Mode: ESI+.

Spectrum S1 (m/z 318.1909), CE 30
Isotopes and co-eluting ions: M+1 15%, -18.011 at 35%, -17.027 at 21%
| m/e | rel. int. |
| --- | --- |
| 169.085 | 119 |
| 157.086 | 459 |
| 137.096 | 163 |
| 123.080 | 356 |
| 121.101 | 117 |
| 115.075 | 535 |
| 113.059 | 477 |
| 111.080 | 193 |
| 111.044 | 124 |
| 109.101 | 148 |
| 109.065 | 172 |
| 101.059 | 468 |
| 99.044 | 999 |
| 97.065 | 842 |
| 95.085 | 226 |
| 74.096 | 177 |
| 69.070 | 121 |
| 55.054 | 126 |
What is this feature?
Ion formula C15H28NO6+; adduct and structure open. Elutes at 1779 s.
Peak assignments: m/z 55.054 C4H7+; m/z 69.070 C5H9+; m/z 95.085 C7H11+; m/z 97.065 C6H9O+; m/z 99.044 C5H7O2+; m/z 101.059 C5H9O2+; m/z 109.065 C7H9O+; m/z 109.101 C8H13+; m/z 111.044 C6H7O2+; m/z 111.080 C7H11O+; m/z 113.059 C6H9O2+; m/z 115.075 C6H11O2+; m/z 121.101 C9H13+; m/z 123.080 C8H11O+; m/z 137.096 C9H13O+; m/z 157.086 C8H13O3+; m/z 169.085 C9H13O3+

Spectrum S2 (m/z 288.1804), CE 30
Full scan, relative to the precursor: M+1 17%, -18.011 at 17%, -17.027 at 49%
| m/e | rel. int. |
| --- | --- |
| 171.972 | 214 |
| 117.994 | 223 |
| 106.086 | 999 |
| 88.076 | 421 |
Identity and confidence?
Ion formula C14H26NO5+; adduct and structure open. Elutes at 1779 s.
Peak assignments: m/z 88.076 C4H10NO+; m/z 106.086 C4H12NO2+

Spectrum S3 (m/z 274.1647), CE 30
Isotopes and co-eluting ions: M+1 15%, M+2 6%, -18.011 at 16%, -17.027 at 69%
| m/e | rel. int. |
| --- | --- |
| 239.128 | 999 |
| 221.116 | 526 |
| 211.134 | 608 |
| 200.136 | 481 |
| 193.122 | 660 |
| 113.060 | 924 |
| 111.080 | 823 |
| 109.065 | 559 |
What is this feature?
Likely formula C13H20O5 ([M+NH4]+, ion C13H24NO5+). Elutes at 1781 s.
Peak assignments: m/z 109.065 C7H9O+; m/z 111.080 C7H11O+; m/z 113.060 C6H9O2+; m/z 193.122 C12H17O2+ (loss of CH7NO3); m/z 239.128 C13H19O4+ (loss of H2O + NH3)

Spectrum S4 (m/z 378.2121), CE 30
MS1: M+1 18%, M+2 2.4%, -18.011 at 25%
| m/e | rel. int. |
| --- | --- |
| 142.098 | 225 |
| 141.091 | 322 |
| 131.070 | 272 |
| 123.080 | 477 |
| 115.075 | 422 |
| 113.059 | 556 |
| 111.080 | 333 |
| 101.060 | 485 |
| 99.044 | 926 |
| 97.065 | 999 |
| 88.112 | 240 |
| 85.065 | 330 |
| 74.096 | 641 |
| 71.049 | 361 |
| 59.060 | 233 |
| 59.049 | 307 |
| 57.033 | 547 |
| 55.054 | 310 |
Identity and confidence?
Ion formula C17H32NO8+; adduct and structure open. Elutes at 1782 s.
Peak assignments: m/z 55.054 C4H7+; m/z 57.033 C3H5O+; m/z 59.049 C3H7O+; m/z 71.049 C4H7O+; m/z 85.065 C5H9O+; m/z 97.065 C6H9O+; m/z 99.044 C5H7O2+; m/z 101.060 C5H9O2+; m/z 111.080 C7H11O+; m/z 113.059 C6H9O2+; m/z 115.075 C6H11O2+; m/z 123.080 C8H11O+; m/z 131.070 C6H11O3+; m/z 141.091 C8H13O2+

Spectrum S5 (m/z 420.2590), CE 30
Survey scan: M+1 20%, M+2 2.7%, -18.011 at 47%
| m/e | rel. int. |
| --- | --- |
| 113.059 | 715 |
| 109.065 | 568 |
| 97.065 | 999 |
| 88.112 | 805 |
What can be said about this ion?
Ion formula C20H38NO8+; adduct and structure open. Elutes at 1782 s.
Peak assignments: m/z 97.065 C6H9O+; m/z 109.065 C7H9O+; m/z 113.059 C6H9O2+

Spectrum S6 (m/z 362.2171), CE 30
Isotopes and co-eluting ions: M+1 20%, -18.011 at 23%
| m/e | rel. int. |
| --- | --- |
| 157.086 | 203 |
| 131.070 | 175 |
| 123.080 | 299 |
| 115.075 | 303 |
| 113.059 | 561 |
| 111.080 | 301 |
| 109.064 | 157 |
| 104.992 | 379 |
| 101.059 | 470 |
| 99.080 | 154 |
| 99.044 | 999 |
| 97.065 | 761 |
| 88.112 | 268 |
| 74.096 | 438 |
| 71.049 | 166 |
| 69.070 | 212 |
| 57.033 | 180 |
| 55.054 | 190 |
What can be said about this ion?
Ion formula C17H32NO7+; adduct and structure open. Elutes at 1783 s.
Peak assignments: m/z 55.054 C4H7+; m/z 57.033 C3H5O+; m/z 69.070 C5H9+; m/z 71.049 C4H7O+; m/z 97.065 C6H9O+; m/z 99.044 C5H7O2+; m/z 99.080 C6H11O+; m/z 101.059 C5H9O2+; m/z 109.064 C7H9O+; m/z 111.080 C7H11O+; m/z 113.059 C6H9O2+; m/z 115.075 C6H11O2+; m/z 123.080 C8H11O+; m/z 131.070 C6H11O3+; m/z 157.086 C8H13O3+

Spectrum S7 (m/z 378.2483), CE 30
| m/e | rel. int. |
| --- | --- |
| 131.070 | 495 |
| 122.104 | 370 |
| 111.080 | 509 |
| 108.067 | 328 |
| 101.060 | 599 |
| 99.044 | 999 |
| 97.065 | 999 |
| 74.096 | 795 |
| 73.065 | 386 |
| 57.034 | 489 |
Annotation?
Ion formula C18H36NO7+; adduct and structure open. Elutes at 1784 s.
Peak assignments: m/z 57.034 C3H5O+; m/z 73.065 C4H9O+; m/z 74.096 C4H12N+; m/z 97.065 C6H9O+; m/z 99.044 C5H7O2+; m/z 101.060 C5H9O2+; m/z 111.080 C7H11O+; m/z 131.070 C6H11O3+

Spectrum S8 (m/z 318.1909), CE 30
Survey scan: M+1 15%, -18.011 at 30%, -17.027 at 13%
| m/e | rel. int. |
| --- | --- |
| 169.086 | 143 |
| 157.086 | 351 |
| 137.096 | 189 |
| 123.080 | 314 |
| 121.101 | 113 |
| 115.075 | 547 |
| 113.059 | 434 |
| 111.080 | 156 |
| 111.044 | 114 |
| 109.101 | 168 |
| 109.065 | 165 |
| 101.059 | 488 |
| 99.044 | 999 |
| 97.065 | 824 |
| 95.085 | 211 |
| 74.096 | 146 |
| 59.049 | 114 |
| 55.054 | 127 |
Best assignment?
Ion formula C15H28NO6+; adduct and structure open. Elutes at 1785 s.
Peak assignments: m/z 55.054 C4H7+; m/z 59.049 C3H7O+; m/z 95.085 C7H11+; m/z 97.065 C6H9O+; m/z 99.044 C5H7O2+; m/z 101.059 C5H9O2+; m/z 109.065 C7H9O+; m/z 109.101 C8H13+; m/z 111.044 C6H7O2+; m/z 111.080 C7H11O+; m/z 113.059 C6H9O2+; m/z 115.075 C6H11O2+; m/z 121.101 C9H13+; m/z 123.080 C8H11O+; m/z 137.096 C9H13O+; m/z 157.086 C8H13O3+; m/z 169.086 C9H13O3+

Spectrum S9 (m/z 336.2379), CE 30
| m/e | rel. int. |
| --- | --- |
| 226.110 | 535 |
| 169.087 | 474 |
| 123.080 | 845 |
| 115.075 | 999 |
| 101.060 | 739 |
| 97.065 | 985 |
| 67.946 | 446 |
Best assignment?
Ion formula C16H34NO6+; adduct and structure open. Elutes at 1786 s.
Peak assignments: m/z 97.065 C6H9O+; m/z 101.060 C5H9O2+; m/z 115.075 C6H11O2+; m/z 123.080 C8H11O+

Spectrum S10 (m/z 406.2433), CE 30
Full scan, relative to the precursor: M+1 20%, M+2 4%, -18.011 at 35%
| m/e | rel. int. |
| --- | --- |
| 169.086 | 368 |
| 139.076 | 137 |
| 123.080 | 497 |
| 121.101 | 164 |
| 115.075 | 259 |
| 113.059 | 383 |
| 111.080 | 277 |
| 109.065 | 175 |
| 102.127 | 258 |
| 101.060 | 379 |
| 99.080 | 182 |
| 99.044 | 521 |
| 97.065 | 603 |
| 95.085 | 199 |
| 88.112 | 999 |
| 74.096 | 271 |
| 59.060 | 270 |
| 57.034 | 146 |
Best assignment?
Best ion formula, uncertain: C19H36NO8+. Elutes at 1786 s.
Peak assignments: m/z 57.034 C3H5O+; m/z 95.085 C7H11+; m/z 97.065 C6H9O+; m/z 99.044 C5H7O2+; m/z 99.080 C6H11O+; m/z 101.060 C5H9O2+; m/z 109.065 C7H9O+; m/z 111.080 C7H11O+; m/z 113.059 C6H9O2+; m/z 115.075 C6H11O2+; m/z 121.101 C9H13+; m/z 123.080 C8H11O+; m/z 139.076 C8H11O2+; m/z 169.086 C9H13O3+

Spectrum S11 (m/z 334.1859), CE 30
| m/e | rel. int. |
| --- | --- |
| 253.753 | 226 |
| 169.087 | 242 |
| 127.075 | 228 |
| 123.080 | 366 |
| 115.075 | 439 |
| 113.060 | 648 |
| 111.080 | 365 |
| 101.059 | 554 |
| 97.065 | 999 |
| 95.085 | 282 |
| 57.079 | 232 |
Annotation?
Ion formula C15H28NO7+; adduct and structure open. Elutes at 1786 s.
Peak assignments: m/z 95.085 C7H11+; m/z 97.065 C6H9O+; m/z 101.059 C5H9O2+; m/z 111.080 C7H11O+; m/z 113.060 C6H9O2+; m/z 115.075 C6H11O2+; m/z 123.080 C8H11O+; m/z 127.075 C7H11O2+; m/z 169.087 C12H11N+•

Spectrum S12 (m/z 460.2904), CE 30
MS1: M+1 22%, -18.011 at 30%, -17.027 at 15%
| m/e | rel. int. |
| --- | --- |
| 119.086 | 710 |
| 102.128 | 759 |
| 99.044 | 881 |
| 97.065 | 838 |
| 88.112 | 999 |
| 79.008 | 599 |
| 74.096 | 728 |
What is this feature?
Formula only (level 4): ion C23H42NO8+; adduct uncertain. Elutes at 1787 s.
Peak assignments: m/z 97.065 C6H9O+; m/z 99.044 C5H7O2+; m/z 119.086 C9H11+

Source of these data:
Source: Caenorhabditis elegans
Acquired on: Thermo Orbitrap ID-X Tribrid
Study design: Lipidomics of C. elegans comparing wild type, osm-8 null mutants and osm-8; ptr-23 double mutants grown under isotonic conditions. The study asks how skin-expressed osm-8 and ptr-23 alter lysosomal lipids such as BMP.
This injection: time: day 1 adult; medium: NGM plates with OP50, 51 mM NaCl; genotype: osm-8(dr170) mutant; method: positive mode lipidomics, C18; material: whole worms (day 1 adults)
Study: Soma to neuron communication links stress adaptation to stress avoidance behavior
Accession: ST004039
